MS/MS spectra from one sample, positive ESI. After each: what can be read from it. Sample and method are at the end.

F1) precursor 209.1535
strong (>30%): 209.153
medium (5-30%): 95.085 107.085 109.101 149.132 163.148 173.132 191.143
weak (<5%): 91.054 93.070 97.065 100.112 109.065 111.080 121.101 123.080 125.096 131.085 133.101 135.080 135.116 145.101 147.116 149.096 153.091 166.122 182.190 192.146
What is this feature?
The ion is C13H21O2+. It comes off at 1718 s.
Peak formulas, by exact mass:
- 91.054 = C7H7+
- 93.070 = C7H9+
- 95.085 = C7H11+
- 97.065 = C6H9O+
- 107.085 = C8H11+
- 109.065 = C7H9O+
- 109.101 = C8H13+
- 111.080 = C7H11O+ (loss of C6H10O)
- 121.101 = C9H13+ (loss of C4H8O2)
- 123.080 = C8H11O+ (loss of C5H10O)
- 125.096 = C8H13O+ (loss of C5H8O)
- 131.085 = C10H11+ (loss of C3H10O2)
- 133.101 = C10H13+ (loss of C3H8O2)
- 135.080 = C9H11O+ (loss of C4H10O)
- 135.116 = C10H15+ (loss of C3H6O2)
- 145.101 = C11H13+ (loss of C2H8O2)
- 147.116 = C11H15+ (loss of C2H6O2)
- 149.096 = C10H13O+ (loss of C3H8O)
- 149.132 = C11H17+ (loss of C2H4O2)
- 153.091 = C9H13O2+ (loss of C4H8)
- 163.148 = C12H19+ (loss of CH2O2)
- 173.132 = C13H17+ (loss of 2 H2O)
- 191.143 = C13H19O+ (loss of H2O)
- 209.153 = C13H21O2+ (precursor)

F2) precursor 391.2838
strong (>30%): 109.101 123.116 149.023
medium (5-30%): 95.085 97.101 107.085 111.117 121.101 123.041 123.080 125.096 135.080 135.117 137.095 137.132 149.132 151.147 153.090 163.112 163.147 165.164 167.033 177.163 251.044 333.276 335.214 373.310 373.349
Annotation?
C24H39O4+; most likely C24H38O4 as [M+H]+. No structure assigned. It comes off at 1653 s.
Peak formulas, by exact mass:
- 95.085 = C7H11+
- 97.101 = C7H13+
- 107.085 = C8H11+
- 109.101 = C8H13+
- 111.117 = C8H15+
- 121.101 = C9H13+
- 123.080 = C8H11O+
- 123.116 = C9H15+
- 125.096 = C8H13O+
- 135.080 = C9H11O+
- 135.117 = C10H15+
- 137.095 = C9H13O+
- 137.132 = C10H17+
- 149.023 = C8H5O3+
- 149.132 = C11H17+
- 151.147 = C11H19+
- 153.090 = C9H13O2+
- 163.112 = C11H15O+
- 163.147 = C12H19+
- 165.164 = C12H21+
- 167.033 = C8H7O4+
- 177.163 = C13H21+
- 333.276 = C22H37O2+ (loss of C2H2O2)

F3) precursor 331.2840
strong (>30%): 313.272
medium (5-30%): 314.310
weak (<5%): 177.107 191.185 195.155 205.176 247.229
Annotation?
The ion is C19H39O4+. It comes off at 1586 s.
Peak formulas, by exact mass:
- 313.272 = C19H37O3+ (loss of H2O)

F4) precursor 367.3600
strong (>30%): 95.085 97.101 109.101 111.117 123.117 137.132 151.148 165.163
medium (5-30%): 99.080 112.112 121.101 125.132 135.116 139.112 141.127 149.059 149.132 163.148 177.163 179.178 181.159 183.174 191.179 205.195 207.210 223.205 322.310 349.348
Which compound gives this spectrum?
C24H47O2+; most likely C24H46O2 as [M+H]+. No structure assigned. It comes off at 1768 s.
Peak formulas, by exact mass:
- 95.085 = C7H11+
- 97.101 = C7H13+
- 99.080 = C6H11O+
- 109.101 = C8H13+
- 111.117 = C8H15+
- 121.101 = C9H13+
- 123.117 = C9H15+
- 125.132 = C9H17+
- 135.116 = C10H15+
- 137.132 = C10H17+
- 139.112 = C9H15O+
- 141.127 = C9H17O+
- 149.132 = C11H17+
- 151.148 = C11H19+
- 163.148 = C12H19+
- 165.163 = C12H21+
- 177.163 = C13H21+
- 179.178 = C13H23+
- 181.159 = C12H21O+
- 183.174 = C12H23O+
- 191.179 = C14H23+
- 207.210 = C15H27+
- 223.205 = C15H27O+
- 349.348 = C24H45O+ (loss of H2O)

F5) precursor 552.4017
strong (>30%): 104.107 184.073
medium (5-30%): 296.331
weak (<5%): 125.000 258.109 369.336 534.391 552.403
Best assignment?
Level 3: LPC 20:0 | C28H58NO7P | [M+H]+. It comes off at 1894 s.
Peak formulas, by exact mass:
- 104.107 = C5H14NO+
- 184.073 = C5H15NO4P+
- 296.331 = C20H42N+
- 534.391 = C28H57NO6P+ (loss of H2O)
- 552.403 = C28H59NO7P+ (precursor)

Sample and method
Source: Homo sapiens
Mass spectrometer: LTQ Orbitrap Velos
Treatment: mock infection (control)
Time: 12 h
Material: primary lung fibroblasts
Method: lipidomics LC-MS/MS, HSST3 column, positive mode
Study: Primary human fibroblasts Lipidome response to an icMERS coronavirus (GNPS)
